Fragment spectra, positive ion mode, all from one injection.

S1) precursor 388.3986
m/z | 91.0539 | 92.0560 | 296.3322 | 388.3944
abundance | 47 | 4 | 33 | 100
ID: N-Benzyldimethylstearyl ammonium, CCCCCCCCCCCCCCCCCC[N+](C)(C)Cc1ccccc1 or a close isomer (C27H50N, [M]+). Confidence 0.96. Retention time: 480 s.
Structure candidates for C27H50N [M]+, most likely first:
N-Benzyldimethylstearyl ammonium, CCCCCCCCCCCCCCCCCC[N+](C)(C)Cc1ccccc1: 0.96
none of these: 0.04
Peak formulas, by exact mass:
91.0539 C7H7+
296.3322 C20H42N+ loss of C7H8
388.3944 C27H50N+ (precursor)

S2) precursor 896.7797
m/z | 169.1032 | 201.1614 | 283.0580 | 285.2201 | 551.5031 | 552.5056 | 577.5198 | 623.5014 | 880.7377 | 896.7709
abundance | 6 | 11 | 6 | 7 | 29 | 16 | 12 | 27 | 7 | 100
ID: Composition C57H102NO6+; not identified further. Confidence 0.97. Retention time: 473 s.
Peak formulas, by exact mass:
285.2201 C20H29O+
551.5031 C35H67O4+
577.5198 C37H69O4+
623.5014 C41H67O4+
880.7377 C56H98NO6+ loss of CH4
896.7709 C57H102NO6+ (precursor)

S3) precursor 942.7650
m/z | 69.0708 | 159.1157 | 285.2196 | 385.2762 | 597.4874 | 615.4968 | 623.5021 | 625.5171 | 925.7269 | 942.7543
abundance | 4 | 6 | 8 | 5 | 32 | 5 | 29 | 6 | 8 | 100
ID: Lipid: TG 58:11 (C61H96O6, [M+NH4]+). Retention time: 457 s.
Peak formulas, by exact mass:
69.0708 C5H9+
159.1157 C12H15+
285.2196 C20H29O+
385.2762 C28H35N+•
597.4874 C39H65O4+
615.4968 C39H67O5+
623.5021 C41H67O4+
625.5171 C41H69O4+
925.7269 C61H97O6+ loss of NH3
942.7543 C61H100NO6+ (precursor)

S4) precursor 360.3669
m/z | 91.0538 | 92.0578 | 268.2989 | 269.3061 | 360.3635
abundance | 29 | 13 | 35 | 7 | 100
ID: Cetalkonium, CCCCCCCCCCCCCCCC[N+](C)(C)Cc1ccccc1 or a close isomer (C25H46N, [M]+). Confidence 0.97. Retention time: 573 s.
Structure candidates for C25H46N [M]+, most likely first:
Cetalkonium, CCCCCCCCCCCCCCCC[N+](C)(C)Cc1ccccc1: 0.97
none of these: 0.03
Peak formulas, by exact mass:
91.0538 C7H7+
268.2989 C18H38N+ loss of C7H8
360.3635 C25H46N+ (precursor)

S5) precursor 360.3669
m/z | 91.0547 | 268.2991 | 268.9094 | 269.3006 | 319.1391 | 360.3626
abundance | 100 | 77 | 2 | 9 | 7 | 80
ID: Cetalkonium, CCCCCCCCCCCCCCCC[N+](C)(C)Cc1ccccc1 or a close isomer (C25H46N, [M]+). Confidence 0.97. Retention time: 540 s.
Structure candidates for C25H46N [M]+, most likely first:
Cetalkonium, CCCCCCCCCCCCCCCC[N+](C)(C)Cc1ccccc1: 0.97
none of these: 0.03
Peak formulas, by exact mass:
91.0547 C7H7+
268.2991 C18H38N+ loss of C7H8
360.3626 C25H46N+ (precursor)

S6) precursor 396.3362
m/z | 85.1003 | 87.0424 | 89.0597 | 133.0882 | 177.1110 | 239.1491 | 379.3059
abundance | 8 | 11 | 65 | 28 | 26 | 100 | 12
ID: Composition C20H46NO6+; not identified further. Confidence 1.00. Retention time: 584 s.
Peak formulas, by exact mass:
85.1003 C6H13+
89.0597 C4H9O2+
177.1110 C8H17O4+
239.1491 C10H23O6+ loss of C10H23N
379.3059 C20H43O6+ loss of NH3

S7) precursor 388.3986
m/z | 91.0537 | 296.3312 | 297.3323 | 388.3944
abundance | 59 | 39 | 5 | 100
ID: N-Benzyldimethylstearyl ammonium, CCCCCCCCCCCCCCCCCC[N+](C)(C)Cc1ccccc1 or a close isomer (C27H50N, [M]+). Confidence 0.96. Retention time: 613 s.
Structure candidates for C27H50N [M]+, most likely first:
N-Benzyldimethylstearyl ammonium, CCCCCCCCCCCCCCCCCC[N+](C)(C)Cc1ccccc1: 0.96
none of these: 0.04
Peak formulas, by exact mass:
91.0537 C7H7+
296.3312 C20H42N+ loss of C7H8
388.3944 C27H50N+ (precursor)

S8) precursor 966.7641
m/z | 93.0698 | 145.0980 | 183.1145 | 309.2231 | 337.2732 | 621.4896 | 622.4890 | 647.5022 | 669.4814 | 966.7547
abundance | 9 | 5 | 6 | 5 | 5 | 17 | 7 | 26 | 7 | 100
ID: Composition C63H100NO6+; not identified further. Confidence 0.98. Retention time: 451 s.
Peak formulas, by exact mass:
93.0698 C7H9+
337.2732 C21H37O3+
647.5022 C43H67O4+
966.7547 C63H100NO6+ (precursor)

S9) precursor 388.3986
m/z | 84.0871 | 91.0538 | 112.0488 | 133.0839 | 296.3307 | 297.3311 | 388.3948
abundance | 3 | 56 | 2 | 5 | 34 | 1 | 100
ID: N-Benzyldimethylstearyl ammonium, CCCCCCCCCCCCCCCCCC[N+](C)(C)Cc1ccccc1 or a close isomer (C27H50N, [M]+). Class: Benzene and substituted derivatives. Confidence 0.95. Retention time: 563 s.
Structure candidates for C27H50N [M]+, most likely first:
N-Benzyldimethylstearyl ammonium, CCCCCCCCCCCCCCCCCC[N+](C)(C)Cc1ccccc1: 0.95
none of these: 0.05
Peak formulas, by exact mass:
91.0538 C7H7+
296.3307 C20H42N+ loss of C7H8
388.3948 C27H50N+ (precursor)

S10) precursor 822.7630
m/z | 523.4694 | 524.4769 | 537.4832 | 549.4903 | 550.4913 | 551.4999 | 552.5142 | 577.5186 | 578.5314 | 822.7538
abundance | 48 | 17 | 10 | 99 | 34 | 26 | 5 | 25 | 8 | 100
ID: Level 3: TG 48:1 | C51H96O6 | [M+NH4]+. Retention time: 477 s.
Peak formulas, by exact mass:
523.4694 C33H63O4+
549.4903 C35H65O4+
551.4999 C35H67O4+
577.5186 C37H69O4+
822.7538 C51H100NO6+ (precursor)

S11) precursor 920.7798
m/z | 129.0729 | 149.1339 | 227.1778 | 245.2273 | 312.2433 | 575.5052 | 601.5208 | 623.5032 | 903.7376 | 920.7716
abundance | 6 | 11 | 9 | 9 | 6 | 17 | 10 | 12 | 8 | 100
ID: Composition C59H102NO6+; not identified further. Class: Glycerolipids. Confidence 1.00. Retention time: 468 s.
Peak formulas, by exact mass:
227.1778 C17H23+
245.2273 C18H29+
312.2433 C22H32O+•
623.5032 C41H67O4+
903.7376 C59H99O6+ loss of NH3
920.7716 C59H102NO6+ (precursor)

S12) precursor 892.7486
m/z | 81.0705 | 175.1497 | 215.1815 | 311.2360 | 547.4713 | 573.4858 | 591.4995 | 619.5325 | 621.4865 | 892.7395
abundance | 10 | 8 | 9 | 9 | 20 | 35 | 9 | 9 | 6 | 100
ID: Composition C57H98NO6+; not identified further. Confidence 0.96. Retention time: 459 s.
Peak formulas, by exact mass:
81.0705 C6H9+
311.2360 C22H31O+
547.4713 C35H63O4+
573.4858 C37H65O4+
591.4995 C37H67O5+
621.4865 C41H65O4+
892.7395 C57H98NO6+ (precursor)

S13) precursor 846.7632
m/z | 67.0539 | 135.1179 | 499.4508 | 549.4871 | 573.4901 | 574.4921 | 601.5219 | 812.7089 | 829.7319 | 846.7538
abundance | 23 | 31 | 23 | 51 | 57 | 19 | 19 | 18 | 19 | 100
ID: Composition C53H100NO6+; not identified further. Confidence 1.00. Retention time: 474 s.
Peak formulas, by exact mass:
67.0539 C5H7+
499.4508 C34H59O2+
549.4871 C35H65O4+
573.4901 C37H65O4+
601.5219 C39H69O4+
812.7089 C52H94NO5+ loss of CH6O
829.7319 C53H97O6+ loss of NH3
846.7538 C53H100NO6+ (precursor)

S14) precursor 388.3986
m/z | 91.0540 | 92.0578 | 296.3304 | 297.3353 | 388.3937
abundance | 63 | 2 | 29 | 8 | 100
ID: N-Benzyldimethylstearyl ammonium, CCCCCCCCCCCCCCCCCC[N+](C)(C)Cc1ccccc1 or a close isomer (C27H50N, [M]+). Confidence 0.96. Retention time: 446 s.
Structure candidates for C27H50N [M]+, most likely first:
N-Benzyldimethylstearyl ammonium, CCCCCCCCCCCCCCCCCC[N+](C)(C)Cc1ccccc1: 0.96
none of these: 0.04
Peak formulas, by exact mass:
91.0540 C7H7+
296.3304 C20H42N+ loss of C7H8
388.3937 C27H50N+ (precursor)

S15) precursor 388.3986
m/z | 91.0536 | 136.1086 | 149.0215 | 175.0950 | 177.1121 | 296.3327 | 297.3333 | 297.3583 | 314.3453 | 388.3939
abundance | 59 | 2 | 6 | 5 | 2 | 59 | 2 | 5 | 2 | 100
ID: N-Benzyldimethylstearyl ammonium, CCCCCCCCCCCCCCCCCC[N+](C)(C)Cc1ccccc1 or a close isomer (C27H50N, [M]+). Confidence 0.95. Retention time: 596 s.
Structure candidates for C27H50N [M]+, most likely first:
N-Benzyldimethylstearyl ammonium, CCCCCCCCCCCCCCCCCC[N+](C)(C)Cc1ccccc1: 0.95
none of these: 0.05
Peak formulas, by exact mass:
91.0536 C7H7+
296.3327 C20H42N+ loss of C7H8
388.3939 C27H50N+ (precursor)

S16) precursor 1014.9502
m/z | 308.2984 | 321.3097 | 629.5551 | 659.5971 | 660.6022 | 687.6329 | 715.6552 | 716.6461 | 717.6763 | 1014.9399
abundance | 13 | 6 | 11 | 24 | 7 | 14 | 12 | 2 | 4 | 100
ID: Composition C65H124NO6+; not identified further. Confidence 0.99. Retention time: 506 s.
Peak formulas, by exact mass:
659.5971 C43H79O4+
715.6552 C47H87O4+
717.6763 C47H89O4+
1014.9399 C65H124NO6+ (precursor)

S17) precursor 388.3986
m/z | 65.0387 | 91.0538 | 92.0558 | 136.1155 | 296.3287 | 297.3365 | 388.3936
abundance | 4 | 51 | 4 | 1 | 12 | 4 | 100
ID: N-Benzyldimethylstearyl ammonium, CCCCCCCCCCCCCCCCCC[N+](C)(C)Cc1ccccc1 or a close isomer (C27H50N, [M]+). Class: Benzene and substituted derivatives. Confidence 0.95. Retention time: 512 s.
Structure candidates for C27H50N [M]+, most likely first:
N-Benzyldimethylstearyl ammonium, CCCCCCCCCCCCCCCCCC[N+](C)(C)Cc1ccccc1: 0.95
none of these: 0.05
Peak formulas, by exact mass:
65.0387 C5H5+
91.0538 C7H7+
388.3936 C27H50N+ (precursor)

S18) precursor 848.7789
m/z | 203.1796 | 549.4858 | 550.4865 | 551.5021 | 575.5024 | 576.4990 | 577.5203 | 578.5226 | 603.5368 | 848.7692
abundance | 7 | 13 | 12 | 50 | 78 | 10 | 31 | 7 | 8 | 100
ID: Lipid: TG 50:2 (C53H98O6, [M+NH4]+). Retention time: 479 s.
Peak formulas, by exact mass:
203.1796 C15H23+
549.4858 C35H65O4+
551.5021 C35H67O4+
575.5024 C37H67O4+
576.4990 C36H66NO4+
577.5203 C37H69O4+
603.5368 C39H71O4+
848.7692 C53H102NO6+ (precursor)

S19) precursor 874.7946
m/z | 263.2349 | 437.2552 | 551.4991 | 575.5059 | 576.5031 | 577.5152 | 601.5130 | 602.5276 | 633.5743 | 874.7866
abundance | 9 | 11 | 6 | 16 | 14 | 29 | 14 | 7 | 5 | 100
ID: Composition C55H104NO6+; not identified further. Class: Glycerolipids. Confidence 0.99. Retention time: 481 s.
Peak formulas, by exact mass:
263.2349 C18H31O+
551.4991 C35H67O4+
575.5059 C37H67O4+
577.5152 C37H69O4+
602.5276 C39H70O4+•
874.7866 C55H104NO6+ (precursor)

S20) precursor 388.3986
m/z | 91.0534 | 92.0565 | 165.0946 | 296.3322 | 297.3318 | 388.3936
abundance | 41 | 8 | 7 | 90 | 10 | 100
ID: N-Benzyldimethylstearyl ammonium, CCCCCCCCCCCCCCCCCC[N+](C)(C)Cc1ccccc1 or a close isomer (C27H50N, [M]+). Confidence 0.96. Retention time: 530 s.
Structure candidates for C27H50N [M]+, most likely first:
N-Benzyldimethylstearyl ammonium, CCCCCCCCCCCCCCCCCC[N+](C)(C)Cc1ccccc1: 0.96
none of these: 0.04
Peak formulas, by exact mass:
91.0534 C7H7+
296.3322 C20H42N+ loss of C7H8
388.3936 C27H50N+ (precursor)

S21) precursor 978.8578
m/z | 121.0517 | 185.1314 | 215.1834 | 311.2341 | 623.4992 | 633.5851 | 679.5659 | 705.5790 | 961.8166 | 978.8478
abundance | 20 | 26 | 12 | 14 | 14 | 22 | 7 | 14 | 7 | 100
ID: Composition C63H112NO6+; not identified further. Confidence 0.98. Retention time: 484 s.
Peak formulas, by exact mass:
185.1314 C14H17+
623.4992 C41H67O4+
679.5659 C45H75O4+
705.5790 C47H77O4+
961.8166 C63H109O6+ loss of NH3
978.8478 C63H112NO6+ (precursor)

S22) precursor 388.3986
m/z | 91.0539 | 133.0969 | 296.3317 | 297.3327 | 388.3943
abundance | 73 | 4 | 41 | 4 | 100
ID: N-Benzyldimethylstearyl ammonium, CCCCCCCCCCCCCCCCCC[N+](C)(C)Cc1ccccc1 or a close isomer (C27H50N, [M]+). Confidence 0.96. Retention time: 547 s.
Structure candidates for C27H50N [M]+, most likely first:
N-Benzyldimethylstearyl ammonium, CCCCCCCCCCCCCCCCCC[N+](C)(C)Cc1ccccc1: 0.96
none of these: 0.04
Peak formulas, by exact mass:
91.0539 C7H7+
296.3317 C20H42N+ loss of C7H8
388.3943 C27H50N+ (precursor)

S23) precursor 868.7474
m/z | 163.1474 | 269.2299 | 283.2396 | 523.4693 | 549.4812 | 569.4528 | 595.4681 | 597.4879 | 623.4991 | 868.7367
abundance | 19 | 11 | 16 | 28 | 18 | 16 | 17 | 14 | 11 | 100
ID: Lipid: TG 52:6 (C55H94O6, [M+NH4]+). Only the total of carbons and double bonds is known. Retention time: 465 s.
Peak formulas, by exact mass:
163.1474 C12H19+
523.4693 C33H63O4+
569.4528 C37H61O4+
595.4681 C39H63O4+
597.4879 C39H65O4+
623.4991 C41H67O4+
868.7367 C55H98NO6+ (precursor)

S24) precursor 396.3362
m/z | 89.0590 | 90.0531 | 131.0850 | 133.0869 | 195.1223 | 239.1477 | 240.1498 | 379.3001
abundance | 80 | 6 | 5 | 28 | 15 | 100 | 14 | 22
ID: C20H46NO6+; most likely C20H42O6 as [M+NH4]+. No structure assigned. Class: Organooxygen compounds. Confidence 0.97. Retention time: 600 s.
Structure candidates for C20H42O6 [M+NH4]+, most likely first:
2-[2-[2-[2-(2-decoxyethoxy)ethoxy]ethoxy]ethoxy]ethanol, CCCCCCCCCCOCCOCCOCCOCCOCCO: 0.55
CCCCC(C)CCCCOCCOCCOCCOCCOCCO: 0.06
CCCCCC(CCC)COCCOCCOCCOCCOCCO: 0.04
none of these: 0.35
Peak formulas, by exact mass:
89.0590 C4H9O2+
131.0850 C10H11+
195.1223 C8H19O5+
239.1477 C10H23O6+ loss of C10H23N

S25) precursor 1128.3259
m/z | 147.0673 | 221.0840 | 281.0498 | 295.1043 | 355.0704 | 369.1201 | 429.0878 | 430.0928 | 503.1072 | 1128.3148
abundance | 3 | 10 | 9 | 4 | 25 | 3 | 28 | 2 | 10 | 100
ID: Unknown. Retention time: 447 s.

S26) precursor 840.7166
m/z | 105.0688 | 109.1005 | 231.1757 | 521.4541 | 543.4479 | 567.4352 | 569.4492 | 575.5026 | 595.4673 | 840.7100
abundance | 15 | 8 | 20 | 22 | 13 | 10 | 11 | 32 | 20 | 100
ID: Composition C53H94NO6+; not identified further. Confidence 1.00. Retention time: 455 s.
Peak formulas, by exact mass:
105.0688 C8H9+
109.1005 C8H13+
521.4541 C33H61O4+
575.5026 C37H67O4+
840.7100 C53H94NO6+ (precursor)

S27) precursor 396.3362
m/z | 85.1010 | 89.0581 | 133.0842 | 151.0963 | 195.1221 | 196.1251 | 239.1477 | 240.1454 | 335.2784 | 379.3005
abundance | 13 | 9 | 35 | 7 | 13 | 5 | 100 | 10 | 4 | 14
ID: C20H46NO6+; most likely C20H42O6 as [M+NH4]+. No structure assigned. Class: Organooxygen compounds. Confidence 0.96. Retention time: 617 s.
Structure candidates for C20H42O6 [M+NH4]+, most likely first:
2-[2-[2-[2-(2-decoxyethoxy)ethoxy]ethoxy]ethoxy]ethanol, CCCCCCCCCCOCCOCCOCCOCCOCCO: 0.55
CCCCC(C)CCCCOCCOCCOCCOCCOCCO: 0.06
CCCCCC(CCC)COCCOCCOCCOCCOCCO: 0.04
none of these: 0.35
Peak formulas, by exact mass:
85.1010 C6H13+
151.0963 C6H15O4+
195.1221 C8H19O5+
239.1477 C10H23O6+ loss of C10H23N
240.1454 C9H22NO6+ loss of C11H24

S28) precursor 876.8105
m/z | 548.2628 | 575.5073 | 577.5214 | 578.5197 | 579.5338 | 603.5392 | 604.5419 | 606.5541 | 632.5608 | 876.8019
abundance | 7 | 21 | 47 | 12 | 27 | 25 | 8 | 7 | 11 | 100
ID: Composition C55H106NO6+; not identified further. Class: Glycerolipids. Confidence 1.00. Retention time: 486 s.
Peak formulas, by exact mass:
577.5214 C37H69O4+
579.5338 C37H71O4+
632.5608 C40H74NO4+
876.8019 C55H106NO6+ (precursor)

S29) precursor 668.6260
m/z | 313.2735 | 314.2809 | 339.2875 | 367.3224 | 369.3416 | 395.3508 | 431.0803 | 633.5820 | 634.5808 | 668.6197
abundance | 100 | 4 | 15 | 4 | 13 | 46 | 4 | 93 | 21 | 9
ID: DG 16:0_22:1, C41H78O5, [M+NH4]+; diacylglycerol by its class-specific fragments. Retention time: 443 s.
Peak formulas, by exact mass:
313.2735 C19H37O3+
339.2875 C21H39O3+
395.3508 C25H47O3+
633.5820 C41H77O4+ loss of H2O + NH3
668.6197 C41H82NO5+ (precursor)

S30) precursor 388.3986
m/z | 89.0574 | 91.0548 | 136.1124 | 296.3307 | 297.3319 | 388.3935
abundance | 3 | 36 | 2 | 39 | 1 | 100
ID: N-Benzyldimethylstearyl ammonium, CCCCCCCCCCCCCCCCCC[N+](C)(C)Cc1ccccc1 or a close isomer (C27H50N, [M]+). Confidence 0.96. Retention time: 463 s.
Structure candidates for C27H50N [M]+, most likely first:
N-Benzyldimethylstearyl ammonium, CCCCCCCCCCCCCCCCCC[N+](C)(C)Cc1ccccc1: 0.96
none of these: 0.04
Peak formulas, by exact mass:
91.0548 C7H7+
136.1124 C9H14N+
296.3307 C20H42N+ loss of C7H8
388.3935 C27H50N+ (precursor)

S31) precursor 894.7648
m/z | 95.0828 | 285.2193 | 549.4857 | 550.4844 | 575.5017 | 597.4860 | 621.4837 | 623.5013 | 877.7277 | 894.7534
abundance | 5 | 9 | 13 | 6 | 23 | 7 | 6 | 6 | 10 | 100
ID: Composition C57H100NO6+; not identified further. Confidence 0.97. Retention time: 464 s.
Peak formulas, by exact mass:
285.2193 C20H29O+
549.4857 C35H65O4+
550.4844 C34H64NO4+
575.5017 C37H67O4+
597.4860 C39H65O4+
621.4837 C41H65O4+
623.5013 C41H67O4+
877.7277 C57H97O6+ loss of NH3
894.7534 C57H100NO6+ (precursor)

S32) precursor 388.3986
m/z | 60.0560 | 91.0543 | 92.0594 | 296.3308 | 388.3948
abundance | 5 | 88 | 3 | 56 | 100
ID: N-Benzyldimethylstearyl ammonium, CCCCCCCCCCCCCCCCCC[N+](C)(C)Cc1ccccc1 or a close isomer (C27H50N, [M]+). Confidence 0.96. Retention time: 496 s.
Structure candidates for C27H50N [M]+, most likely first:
N-Benzyldimethylstearyl ammonium, CCCCCCCCCCCCCCCCCC[N+](C)(C)Cc1ccccc1: 0.96
none of these: 0.04
Peak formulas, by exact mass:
91.0543 C7H7+
296.3308 C20H42N+ loss of C7H8
388.3948 C27H50N+ (precursor)

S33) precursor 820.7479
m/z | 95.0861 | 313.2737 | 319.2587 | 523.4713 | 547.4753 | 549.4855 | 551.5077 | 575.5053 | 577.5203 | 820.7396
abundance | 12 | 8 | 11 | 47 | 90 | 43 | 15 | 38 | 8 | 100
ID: [M+NH4]+ of TG 48:2, C51H94O6 (rule-based lipid annotation). Only the total of carbons and double bonds is known. Retention time: 471 s.
Peak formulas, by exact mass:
95.0861 C7H11+
313.2737 C19H37O3+
523.4713 C33H63O4+
549.4855 C35H65O4+
575.5053 C37H67O4+
577.5203 C37H69O4+
820.7396 C51H98NO6+ (precursor)

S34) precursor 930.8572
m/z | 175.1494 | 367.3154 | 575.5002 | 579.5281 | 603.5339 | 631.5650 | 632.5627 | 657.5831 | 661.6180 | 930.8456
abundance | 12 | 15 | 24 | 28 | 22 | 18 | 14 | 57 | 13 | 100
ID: Composition C59H112NO6+; not identified further. Class: Glycerolipids. Confidence 1.00. Retention time: 492 s.
Peak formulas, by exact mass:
575.5002 C37H67O4+
603.5339 C39H71O4+
631.5650 C41H75O4+
632.5627 C40H74NO4+
657.5831 C43H77O4+
930.8456 C59H112NO6+ (precursor)

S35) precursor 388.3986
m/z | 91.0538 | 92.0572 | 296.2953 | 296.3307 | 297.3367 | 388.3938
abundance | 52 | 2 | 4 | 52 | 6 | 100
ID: N-Benzyldimethylstearyl ammonium, CCCCCCCCCCCCCCCCCC[N+](C)(C)Cc1ccccc1 or a close isomer (C27H50N, [M]+). Confidence 0.96. Retention time: 580 s.
Structure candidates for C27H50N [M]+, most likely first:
N-Benzyldimethylstearyl ammonium, CCCCCCCCCCCCCCCCCC[N+](C)(C)Cc1ccccc1: 0.96
none of these: 0.04
Peak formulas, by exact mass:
91.0538 C7H7+
296.3307 C20H42N+ loss of C7H8
388.3938 C27H50N+ (precursor)

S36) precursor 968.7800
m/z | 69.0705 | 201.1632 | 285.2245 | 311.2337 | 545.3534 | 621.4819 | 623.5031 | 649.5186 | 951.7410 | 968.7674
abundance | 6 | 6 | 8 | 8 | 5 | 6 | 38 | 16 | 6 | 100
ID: Level 3: TG 60:12 | C63H98O6 | [M+NH4]+. Retention time: 458 s.
Peak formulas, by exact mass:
69.0705 C5H9+
201.1632 C15H21+
623.5031 C41H67O4+
649.5186 C43H69O4+
951.7410 C63H99O6+ loss of NH3
968.7674 C63H102NO6+ (precursor)

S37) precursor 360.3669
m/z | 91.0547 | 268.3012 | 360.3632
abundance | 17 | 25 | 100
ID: Cetalkonium, CCCCCCCCCCCCCCCC[N+](C)(C)Cc1ccccc1 or a close isomer (C25H46N, [M]+). Confidence 0.95. Retention time: 458 s.
Structure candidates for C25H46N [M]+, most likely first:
Cetalkonium, CCCCCCCCCCCCCCCC[N+](C)(C)Cc1ccccc1: 0.46
none of these: 0.54
Peak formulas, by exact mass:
91.0547 C7H7+
268.3012 C18H38N+ loss of C7H8
360.3632 C25H46N+ (precursor)

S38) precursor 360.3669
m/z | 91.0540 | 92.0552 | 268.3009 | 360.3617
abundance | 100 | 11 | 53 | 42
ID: Cetalkonium, CCCCCCCCCCCCCCCC[N+](C)(C)Cc1ccccc1 or a close isomer (C25H46N, [M]+). Class: Benzene and substituted derivatives. Confidence 0.95. Retention time: 507 s.
Structure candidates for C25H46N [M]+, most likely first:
Cetalkonium, CCCCCCCCCCCCCCCC[N+](C)(C)Cc1ccccc1: 0.95
none of these: 0.05
Peak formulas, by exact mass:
91.0540 C7H7+
268.3009 C18H38N+ loss of C7H8
360.3617 C25H46N+ (precursor)

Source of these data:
Mass spectrometer: 6560 Q-TOF LC/MS
Study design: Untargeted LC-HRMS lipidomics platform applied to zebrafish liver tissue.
Run type: pooled QC
Dataset: Lipidomics of zebrafish liver tissues
Tags: lipidomics
Accession: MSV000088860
